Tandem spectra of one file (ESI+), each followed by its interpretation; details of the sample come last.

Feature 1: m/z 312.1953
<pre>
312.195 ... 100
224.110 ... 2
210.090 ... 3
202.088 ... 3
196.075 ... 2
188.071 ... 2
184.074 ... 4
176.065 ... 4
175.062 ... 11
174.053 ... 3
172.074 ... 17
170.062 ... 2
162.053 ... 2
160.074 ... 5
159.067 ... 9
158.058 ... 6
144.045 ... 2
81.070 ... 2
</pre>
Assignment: C20H26NO2+; most likely C20H25NO2 as [M+H]+. No structure assigned. It comes off at 5.5 min.
Fragment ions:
312.195: C20H26NO2+ precursor
210.090: C14H12NO+
196.075: C13H10NO+
188.071: C11H10NO2+
184.074: C12H10NO+
174.053: C10H8NO2+
172.074: C11H10NO+
162.053: C9H8NO2+
160.074: C10H10NO+
158.058: C10H8NO+
81.070: C6H9+
Possible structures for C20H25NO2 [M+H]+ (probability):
CJ-13, CC(C)=CCCC(C)=CC(O)c1cc(=O)c2ccccc2n1C, p=0.11
CCCC=CCC=CCCCc1cc(O)c2ccccc2[n+]1[O-] (in silico), p=0.08
other, p=0.81

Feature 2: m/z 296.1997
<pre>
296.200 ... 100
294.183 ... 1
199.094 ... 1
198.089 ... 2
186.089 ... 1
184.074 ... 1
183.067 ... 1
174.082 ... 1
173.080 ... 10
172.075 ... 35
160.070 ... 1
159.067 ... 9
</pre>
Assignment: Ion formula C20H26NO+; adduct and structure open. It comes off at 5.5 min.
Fragment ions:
296.200: C20H26NO+ precursor
198.089: C13H12NO+ (C7H14 lost)
172.075: C11H10NO+

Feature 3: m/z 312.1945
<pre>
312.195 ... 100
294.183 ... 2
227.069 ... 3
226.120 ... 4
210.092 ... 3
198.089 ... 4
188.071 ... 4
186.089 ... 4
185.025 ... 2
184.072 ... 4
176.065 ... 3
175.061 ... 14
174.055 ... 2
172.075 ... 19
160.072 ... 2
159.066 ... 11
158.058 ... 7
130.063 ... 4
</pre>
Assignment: C20H26NO2+; most likely C20H25NO2 as [M+H]+. No structure assigned. Class: Quinolines and derivatives. It comes off at 5.5 min.
Fragment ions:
312.195: C20H26NO2+ precursor
294.183: C20H24NO+ (H2O lost)
226.120: C15H16NO+ (C5H10O lost)
198.089: C13H12NO+
188.071: C11H10NO2+
186.089: C12H12NO+
174.055: C10H8NO2+
172.075: C11H10NO+
158.058: C10H8NO+
130.063: C9H8N+
Possible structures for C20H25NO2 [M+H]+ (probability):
CJ-13, CC(C)=CCCC(C)=CC(O)c1cc(=O)c2ccccc2n1C, p=0.12
CCCC=CCC=CCCCc1cc(O)c2ccccc2[n+]1[O-] (in silico), p=0.09
other, p=0.79

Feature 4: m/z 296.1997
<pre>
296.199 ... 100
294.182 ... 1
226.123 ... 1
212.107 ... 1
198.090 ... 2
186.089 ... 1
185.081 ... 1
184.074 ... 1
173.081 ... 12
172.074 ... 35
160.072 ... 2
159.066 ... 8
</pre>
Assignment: Ion formula C20H26NO+; adduct and structure open. It comes off at 5.5 min.
Fragment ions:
296.199: C20H26NO+ precursor
198.090: C13H12NO+ (C7H14 lost)
172.074: C11H10NO+

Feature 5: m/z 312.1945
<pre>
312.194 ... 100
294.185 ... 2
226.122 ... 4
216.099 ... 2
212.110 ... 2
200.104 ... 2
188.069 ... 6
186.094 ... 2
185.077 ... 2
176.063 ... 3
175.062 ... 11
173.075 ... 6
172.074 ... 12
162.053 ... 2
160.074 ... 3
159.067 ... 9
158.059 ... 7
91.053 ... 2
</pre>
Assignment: C20H26NO2+; most likely C20H25NO2 as [M+H]+. No structure assigned. It comes off at 5.5 min.
Fragment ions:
312.194: C20H26NO2+ precursor
294.185: C20H24NO+ (H2O lost)
226.122: C15H16NO+ (C5H10O lost)
216.099: C13H14NO2+ (C7H12 lost)
200.104: C13H14NO+
188.069: C11H10NO2+
172.074: C11H10NO+
162.053: C9H8NO2+
160.074: C10H10NO+
158.059: C10H8NO+
91.053: C7H7+
Possible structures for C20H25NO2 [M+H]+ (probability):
CCCC=CCC=CCCCc1cc(O)c2ccccc2[n+]1[O-] (in silico), p=0.13
CJ-13, CC(C)=CCCC(C)=CC(O)c1cc(=O)c2ccccc2n1C, p=0.03
other, p=0.84

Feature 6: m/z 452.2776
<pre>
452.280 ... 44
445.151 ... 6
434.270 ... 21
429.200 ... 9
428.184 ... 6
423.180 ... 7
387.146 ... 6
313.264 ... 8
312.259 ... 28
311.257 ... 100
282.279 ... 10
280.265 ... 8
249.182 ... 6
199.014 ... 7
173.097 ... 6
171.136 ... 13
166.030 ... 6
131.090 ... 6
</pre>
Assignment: Level 3: LPE 16:1 | C21H42NO7P | [M+H]+. It comes off at 5.5 min.
Fragment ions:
311.257: C19H35O3+
282.279: C18H36NO+
199.014: C8H8O4P+
171.136: C10H19O2+

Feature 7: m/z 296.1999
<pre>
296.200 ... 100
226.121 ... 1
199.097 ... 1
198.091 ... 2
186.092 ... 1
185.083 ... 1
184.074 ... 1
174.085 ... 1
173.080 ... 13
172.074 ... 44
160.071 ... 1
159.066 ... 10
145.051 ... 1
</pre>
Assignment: Ion formula C20H26NO+; adduct and structure open. It comes off at 5.5 min.
Fragment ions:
296.200: C20H26NO+ precursor
198.091: C13H12NO+ (C7H14 lost)
172.074: C11H10NO+

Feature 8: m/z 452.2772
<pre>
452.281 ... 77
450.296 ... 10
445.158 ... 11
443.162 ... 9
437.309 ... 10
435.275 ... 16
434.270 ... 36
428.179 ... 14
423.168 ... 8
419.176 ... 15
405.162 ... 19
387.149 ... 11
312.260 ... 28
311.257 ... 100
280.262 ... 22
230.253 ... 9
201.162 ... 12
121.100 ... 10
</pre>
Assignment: Lipid: LPE 16:1 (C21H42NO7P, [M+H]+). It comes off at 5.6 min.
Fragment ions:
311.257: C19H35O3+
280.262: C18H34NO+
201.162: C15H21+
121.100: C9H13+

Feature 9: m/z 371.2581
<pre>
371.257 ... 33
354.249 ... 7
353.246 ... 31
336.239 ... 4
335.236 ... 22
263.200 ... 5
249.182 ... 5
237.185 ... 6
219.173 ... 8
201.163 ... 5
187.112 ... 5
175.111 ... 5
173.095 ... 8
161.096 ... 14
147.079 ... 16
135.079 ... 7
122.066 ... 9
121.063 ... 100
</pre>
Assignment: Ion formula C24H35O3+; adduct and structure open. It comes off at 5.7 min.
Fragment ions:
371.257: C24H35O3+ precursor
353.246: C24H33O2+ (H2O lost)
335.236: C24H31O+ (2 H2O lost)
263.200: C17H27O2+
249.182: C16H25O2+
237.185: C15H25O2+
219.173: C15H23O+
201.163: C15H21+
187.112: C13H15O+
175.111: C12H15O+
173.095: C12H13O+
161.096: C11H13O+
147.079: C10H11O+
135.079: C9H11O+
121.063: C8H9O+

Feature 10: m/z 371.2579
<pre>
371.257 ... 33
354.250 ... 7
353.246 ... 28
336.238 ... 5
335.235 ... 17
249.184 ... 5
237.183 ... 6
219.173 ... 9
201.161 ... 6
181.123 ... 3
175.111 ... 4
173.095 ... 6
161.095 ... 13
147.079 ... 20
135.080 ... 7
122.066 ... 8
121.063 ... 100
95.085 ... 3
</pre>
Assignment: Ion formula C24H35O3+; adduct and structure open. It comes off at 5.8 min.
Fragment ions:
371.257: C24H35O3+ precursor
353.246: C24H33O2+ (H2O lost)
335.235: C24H31O+ (2 H2O lost)
249.184: C16H25O2+
237.183: C15H25O2+
219.173: C15H23O+
201.161: C15H21+
173.095: C12H13O+
161.095: C11H13O+
147.079: C10H11O+
135.080: C9H11O+
121.063: C8H9O+

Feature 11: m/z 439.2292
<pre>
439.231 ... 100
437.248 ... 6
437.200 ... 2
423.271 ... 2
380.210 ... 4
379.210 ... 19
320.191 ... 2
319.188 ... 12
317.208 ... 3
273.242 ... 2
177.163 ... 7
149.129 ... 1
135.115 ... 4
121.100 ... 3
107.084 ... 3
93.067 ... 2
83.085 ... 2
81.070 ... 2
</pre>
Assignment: C21H36NaO8+; most likely C21H36O8 as [M+Na]+. No structure assigned. Class: Carboxylic acids and derivatives. It comes off at 5.8 min.
Fragment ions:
439.231: C21H36NaO8+ precursor
379.210: C21H31O6+ (H5NaO2 lost)
319.188: C19H27O4+
273.242: C16H33O3+
177.163: C13H21+
135.115: C10H15+
121.100: C9H13+
107.084: C8H11+
83.085: C6H11+
81.070: C6H9+

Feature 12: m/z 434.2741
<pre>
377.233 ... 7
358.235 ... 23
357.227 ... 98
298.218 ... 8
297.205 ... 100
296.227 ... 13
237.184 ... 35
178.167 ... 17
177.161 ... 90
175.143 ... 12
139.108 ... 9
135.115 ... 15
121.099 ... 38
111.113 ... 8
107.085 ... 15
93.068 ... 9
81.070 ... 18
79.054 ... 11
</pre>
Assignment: C21H40NO8+; most likely C21H36O8 as [M+NH4]+. No structure assigned. Class: Carboxylic acids and derivatives. It comes off at 5.8 min.
Fragment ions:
357.227: C19H33O6+ (C2H7NO2 lost)
297.205: C17H29O4+
237.184: C15H25O2+
177.161: C13H21+
135.115: C10H15+
121.099: C9H13+
107.085: C8H11+
93.068: C7H9+
81.070: C6H9+
79.054: C6H7+
Possible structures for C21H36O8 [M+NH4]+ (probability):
[7-acetyloxy-4,4-bis(3-acetyloxypropyl)heptyl] acetate, CC(=O)OCCCC(CCCOC(C)=O)(CCCOC(C)=O)CCCOC(C)=O, p=0.07
[(2S,3S,4R)-2,3,4-triacetyloxytridecyl] acetate, CCCCCCCCCC(OC(C)=O)C(OC(C)=O)C(COC(C)=O)OC(C)=O, p=0.05
other, p=0.88

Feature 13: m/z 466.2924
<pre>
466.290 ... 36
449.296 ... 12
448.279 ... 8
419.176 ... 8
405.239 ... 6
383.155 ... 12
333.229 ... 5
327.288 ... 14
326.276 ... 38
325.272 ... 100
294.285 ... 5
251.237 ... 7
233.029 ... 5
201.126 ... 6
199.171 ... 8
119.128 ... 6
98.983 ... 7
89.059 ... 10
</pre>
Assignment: Fragments are those of a lysophosphatidylethanolamine. Mass fits LPE 17:1, C22H44NO7P, as [M+H]+. The chain is known only by its carbons and double bonds. It comes off at 5.8 min.
Fragment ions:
466.290: C22H45NO7P+ precursor
448.279: C22H43NO6P+ (H2O lost)
405.239: C20H38O6P+ (C2H7NO lost)
327.288: C20H39O3+
325.272: C20H37O3+
201.126: C14H17O+
98.983: H4O4P+
89.059: C4H9O2+

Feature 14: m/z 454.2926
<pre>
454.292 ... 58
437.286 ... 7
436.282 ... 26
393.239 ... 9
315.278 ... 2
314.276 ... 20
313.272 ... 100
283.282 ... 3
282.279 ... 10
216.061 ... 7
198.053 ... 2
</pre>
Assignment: Level 3: LPE 16:0 | C21H44NO7P | [M+H]+. It comes off at 5.9 min.
Fragment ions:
454.292: C21H45NO7P+ precursor
436.282: C21H43NO6P+ (H2O lost)
393.239: C19H38O6P+ (C2H7NO lost)
313.272: C19H37O3+
282.279: C18H36NO+
216.061: C5H15NO6P+

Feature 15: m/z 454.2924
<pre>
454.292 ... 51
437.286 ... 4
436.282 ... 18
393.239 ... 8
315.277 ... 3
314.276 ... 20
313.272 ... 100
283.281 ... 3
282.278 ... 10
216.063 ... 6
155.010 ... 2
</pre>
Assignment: Level 3: LPE 16:0 | C21H44NO7P | [M+H]+. It comes off at 5.9 min.
Fragment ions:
454.292: C21H45NO7P+ precursor
436.282: C21H43NO6P+ (H2O lost)
393.239: C19H38O6P+ (C2H7NO lost)
313.272: C19H37O3+
282.278: C18H36NO+

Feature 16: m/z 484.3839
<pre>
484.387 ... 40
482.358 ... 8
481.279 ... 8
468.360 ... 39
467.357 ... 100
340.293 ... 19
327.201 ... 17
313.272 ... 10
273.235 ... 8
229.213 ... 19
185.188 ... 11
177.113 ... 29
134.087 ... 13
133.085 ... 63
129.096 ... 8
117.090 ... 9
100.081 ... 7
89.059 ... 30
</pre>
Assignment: Ion formula C24H54NO8+; adduct and structure open. It comes off at 6.0 min.
Fragment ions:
467.357: C24H51O8+ (NH3 lost)
327.201: C14H31O8+
229.213: C14H29O2+
185.188: C12H25O+
133.085: C6H13O3+
117.090: C6H13O2+
89.059: C4H9O2+

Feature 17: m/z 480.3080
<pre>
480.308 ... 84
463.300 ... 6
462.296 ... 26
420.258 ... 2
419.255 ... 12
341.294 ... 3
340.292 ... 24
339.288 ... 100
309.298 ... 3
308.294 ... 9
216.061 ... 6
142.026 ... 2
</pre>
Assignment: Fragments are those of a lysophosphatidylethanolamine. Mass fits LPE 18:1, C23H46NO7P, as [M+H]+. The chain is known only by its carbons and double bonds. It comes off at 6.0 min.
Fragment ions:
480.308: C23H47NO7P+ precursor
462.296: C23H45NO6P+ (H2O lost)
419.255: C21H40O6P+ (C2H7NO lost)
339.288: C21H39O3+
308.294: C20H38NO+
216.061: C5H15NO6P+

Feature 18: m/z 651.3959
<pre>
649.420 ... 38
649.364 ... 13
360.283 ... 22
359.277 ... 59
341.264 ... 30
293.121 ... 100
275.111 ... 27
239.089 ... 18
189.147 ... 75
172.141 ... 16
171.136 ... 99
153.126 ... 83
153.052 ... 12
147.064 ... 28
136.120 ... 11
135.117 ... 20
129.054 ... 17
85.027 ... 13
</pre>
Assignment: C32H59O13+; most likely C32H58O13 as [M+H]+. No structure assigned. It comes off at 6.0 min.
Fragment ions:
359.277: C20H39O5+
341.264: C20H37O4+
293.121: C12H21O8+
275.111: C12H19O7+
239.089: C12H15O5+
189.147: C10H21O3+
171.136: C10H19O2+
153.126: C10H17O+
147.064: C6H11O4+
135.117: C10H15+
129.054: C6H9O3+
85.027: C4H5O2+
Possible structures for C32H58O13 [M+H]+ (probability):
Rha-Rha-C10-C10, CCCCCCCC(CC(=O)O)OC(=O)CC(CCCCCCC)OC1OC(C)C(O)C(O)C1OC1OC(C)C(O)C(O)C1O, p=0.49
CCCCCCCC(CC(=O)O)OC(=O)CC(CCCCCCC)OC1OC(C)C(O)C(OC2OC(C)C(O)C(O)C2O)C1O, p=0.08
other, p=0.43

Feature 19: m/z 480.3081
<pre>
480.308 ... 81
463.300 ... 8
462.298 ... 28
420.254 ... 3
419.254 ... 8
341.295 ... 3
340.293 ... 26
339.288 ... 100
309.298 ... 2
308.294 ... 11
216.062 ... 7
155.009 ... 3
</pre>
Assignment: [M+H]+ of LPE 18:1, C23H46NO7P (rule-based lipid annotation). It comes off at 6.0 min.
Fragment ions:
480.308: C23H47NO7P+ precursor
462.298: C23H45NO6P+ (H2O lost)
419.254: C21H40O6P+ (C2H7NO lost)
339.288: C21H39O3+
308.294: C20H38NO+
216.062: C5H15NO6P+

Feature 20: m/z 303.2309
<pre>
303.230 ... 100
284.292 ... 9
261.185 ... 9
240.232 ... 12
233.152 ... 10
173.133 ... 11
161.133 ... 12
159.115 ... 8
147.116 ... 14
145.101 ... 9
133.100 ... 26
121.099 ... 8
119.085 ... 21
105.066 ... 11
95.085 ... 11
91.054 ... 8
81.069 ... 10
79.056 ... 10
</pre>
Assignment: Ion formula C20H31O2+; adduct and structure open. It comes off at 6.1 min.
Fragment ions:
303.230: C20H31O2+ precursor
261.185: C17H25O2+ (C3H6 lost)
233.152: C15H21O2+ (C5H10 lost)
159.115: C12H15+
147.116: C11H15+
145.101: C11H13+
133.100: C10H13+
121.099: C9H13+
119.085: C9H11+
95.085: C7H11+
91.054: C7H7+
81.069: C6H9+

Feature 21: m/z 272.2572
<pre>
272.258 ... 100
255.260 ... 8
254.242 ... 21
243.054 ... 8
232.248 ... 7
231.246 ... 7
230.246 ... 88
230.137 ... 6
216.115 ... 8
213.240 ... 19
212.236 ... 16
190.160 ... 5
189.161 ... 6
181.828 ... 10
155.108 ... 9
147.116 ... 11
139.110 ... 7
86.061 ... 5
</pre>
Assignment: Ion formula C16H34NO2+; adduct and structure open. It comes off at 6.1 min.
Fragment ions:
272.258: C16H34NO2+ precursor
230.246: C14H32NO+ (C2H2O lost)
212.236: C14H30N+ (C2H4O2 lost)
147.116: C11H15+
139.110: C9H15O+
86.061: C4H8NO+

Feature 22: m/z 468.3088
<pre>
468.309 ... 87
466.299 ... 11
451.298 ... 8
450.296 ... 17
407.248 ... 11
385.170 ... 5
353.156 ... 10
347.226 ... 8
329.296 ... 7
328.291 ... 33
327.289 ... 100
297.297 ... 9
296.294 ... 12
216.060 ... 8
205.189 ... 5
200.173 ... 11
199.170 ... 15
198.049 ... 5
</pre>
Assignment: Lipid: LPE 17:0 (C22H46NO7P, [M+H]+). It comes off at 6.2 min.
Fragment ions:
468.309: C22H47NO7P+ precursor
450.296: C22H45NO6P+ (H2O lost)
327.289: C20H39O3+
296.294: C19H38NO+
216.060: C5H15NO6P+
198.049: C5H13NO5P+

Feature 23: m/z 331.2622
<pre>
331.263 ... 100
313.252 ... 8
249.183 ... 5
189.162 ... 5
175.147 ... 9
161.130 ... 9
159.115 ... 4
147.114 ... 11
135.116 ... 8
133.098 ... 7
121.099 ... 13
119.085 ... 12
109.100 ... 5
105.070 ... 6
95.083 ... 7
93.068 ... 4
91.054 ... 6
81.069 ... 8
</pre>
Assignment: Ion formula C22H35O2+; adduct and structure open. It comes off at 6.5 min.
Fragment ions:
331.263: C22H35O2+ precursor
313.252: C22H33O+ (H2O lost)
249.183: C16H25O2+ (C6H10 lost)
189.162: C14H21+
175.147: C13H19+
161.130: C12H17+
159.115: C12H15+
135.116: C10H15+
121.099: C9H13+
119.085: C9H11+
109.100: C8H13+
105.070: C8H9+
93.068: C7H9+
91.054: C7H7+
81.069: C6H9+

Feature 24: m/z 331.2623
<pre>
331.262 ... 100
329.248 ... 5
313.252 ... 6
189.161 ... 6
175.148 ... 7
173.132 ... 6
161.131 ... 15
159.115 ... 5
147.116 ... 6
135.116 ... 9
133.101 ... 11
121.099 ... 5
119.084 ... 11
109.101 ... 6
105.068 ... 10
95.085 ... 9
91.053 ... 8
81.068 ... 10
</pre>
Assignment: Ion formula C22H35O2+; adduct and structure open. It comes off at 6.5 min.
Fragment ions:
331.262: C22H35O2+ precursor
313.252: C22H33O+ (H2O lost)
189.161: C14H21+
175.148: C13H19+
173.132: C13H17+
161.131: C12H17+
159.115: C12H15+
147.116: C11H15+
135.116: C10H15+
133.101: C10H13+
121.099: C9H13+
119.084: C9H11+
109.101: C8H13+
105.068: C8H9+
95.085: C7H11+
91.053: C7H7+
81.068: C6H9+

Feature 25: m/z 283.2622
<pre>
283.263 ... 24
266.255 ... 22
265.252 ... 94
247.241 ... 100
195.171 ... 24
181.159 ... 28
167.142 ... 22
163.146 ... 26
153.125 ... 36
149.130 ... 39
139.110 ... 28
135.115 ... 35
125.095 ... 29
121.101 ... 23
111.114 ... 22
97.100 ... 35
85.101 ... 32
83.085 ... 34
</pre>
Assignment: Ion formula C18H35O2+; adduct and structure open. It comes off at 6.5 min.
Fragment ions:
283.263: C18H35O2+ precursor
265.252: C18H33O+ (H2O lost)
247.241: C18H31+ (2 H2O lost)
195.171: C13H23O+ (C5H12O lost)
181.159: C12H21O+
167.142: C11H19O+
153.125: C10H17O+
149.130: C11H17+
139.110: C9H15O+
135.115: C10H15+
125.095: C8H13O+
121.101: C9H13+
97.100: C7H13+
85.101: C6H13+
83.085: C6H11+

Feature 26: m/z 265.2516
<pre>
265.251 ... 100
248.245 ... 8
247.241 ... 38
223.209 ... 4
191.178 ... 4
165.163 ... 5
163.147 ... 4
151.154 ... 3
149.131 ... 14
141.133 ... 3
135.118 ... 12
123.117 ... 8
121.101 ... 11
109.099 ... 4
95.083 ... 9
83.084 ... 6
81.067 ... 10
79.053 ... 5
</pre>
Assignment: Ion formula C18H33O+; adduct and structure open. It comes off at 6.5 min.
Fragment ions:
265.251: C18H33O+ precursor
247.241: C18H31+ (H2O lost)
191.178: C14H23+ (C4H10O lost)
165.163: C12H21+
163.147: C12H19+
149.131: C11H17+
123.117: C9H15+
121.101: C9H13+
109.099: C8H13+
83.084: C6H11+
79.053: C6H7+

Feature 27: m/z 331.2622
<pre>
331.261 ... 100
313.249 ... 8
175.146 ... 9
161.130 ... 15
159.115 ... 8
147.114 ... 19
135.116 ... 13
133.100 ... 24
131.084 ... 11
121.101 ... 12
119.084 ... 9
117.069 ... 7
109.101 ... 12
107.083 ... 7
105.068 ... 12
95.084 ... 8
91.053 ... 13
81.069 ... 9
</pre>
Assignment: Ion formula C22H35O2+; adduct and structure open. It comes off at 6.5 min.
Fragment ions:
331.261: C22H35O2+ precursor
313.249: C22H33O+ (H2O lost)
175.146: C13H19+
161.130: C12H17+
159.115: C12H15+
147.114: C11H15+
135.116: C10H15+
133.100: C10H13+
131.084: C10H11+
121.101: C9H13+
119.084: C9H11+
117.069: C9H9+
109.101: C8H13+
105.068: C8H9+
95.084: C7H11+
91.053: C7H7+
81.069: C6H9+

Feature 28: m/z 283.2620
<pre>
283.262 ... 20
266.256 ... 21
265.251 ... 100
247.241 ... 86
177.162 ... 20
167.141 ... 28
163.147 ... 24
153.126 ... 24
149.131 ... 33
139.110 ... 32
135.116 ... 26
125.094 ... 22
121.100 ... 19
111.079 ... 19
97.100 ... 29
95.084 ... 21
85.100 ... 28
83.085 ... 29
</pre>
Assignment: Ion formula C18H35O2+; adduct and structure open. It comes off at 6.5 min.
Fragment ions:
283.262: C18H35O2+ precursor
265.251: C18H33O+ (H2O lost)
247.241: C18H31+ (2 H2O lost)
167.141: C11H19O+
153.126: C10H17O+
149.131: C11H17+
139.110: C9H15O+
135.116: C10H15+
125.094: C8H13O+
121.100: C9H13+
111.079: C7H11O+
97.100: C7H13+
95.084: C7H11+
85.100: C6H13+
83.085: C6H11+

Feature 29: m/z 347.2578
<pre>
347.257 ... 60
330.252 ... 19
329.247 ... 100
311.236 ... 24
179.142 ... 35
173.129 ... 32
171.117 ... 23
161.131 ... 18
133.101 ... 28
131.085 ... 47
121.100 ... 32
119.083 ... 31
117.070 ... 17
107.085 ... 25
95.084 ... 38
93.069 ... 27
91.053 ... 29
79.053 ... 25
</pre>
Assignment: Ion formula C22H35O3+; adduct and structure open. It comes off at 6.5 min.
Fragment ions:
347.257: C22H35O3+ precursor
329.247: C22H33O2+ (H2O lost)
311.236: C22H31O+ (2 H2O lost)
179.142: C12H19O+
171.117: C13H15+
161.131: C12H17+
133.101: C10H13+
131.085: C10H11+
121.100: C9H13+
119.083: C9H11+
107.085: C8H11+
95.084: C7H11+
93.069: C7H9+
91.053: C7H7+
79.053: C6H7+

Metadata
Source: Homo sapiens
Acquired on: maXis
Study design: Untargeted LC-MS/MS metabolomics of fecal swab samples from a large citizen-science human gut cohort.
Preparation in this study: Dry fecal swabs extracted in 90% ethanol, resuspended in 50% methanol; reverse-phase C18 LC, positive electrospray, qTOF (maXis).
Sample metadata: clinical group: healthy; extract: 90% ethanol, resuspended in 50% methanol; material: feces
Data set: AmericanGut3K dataset
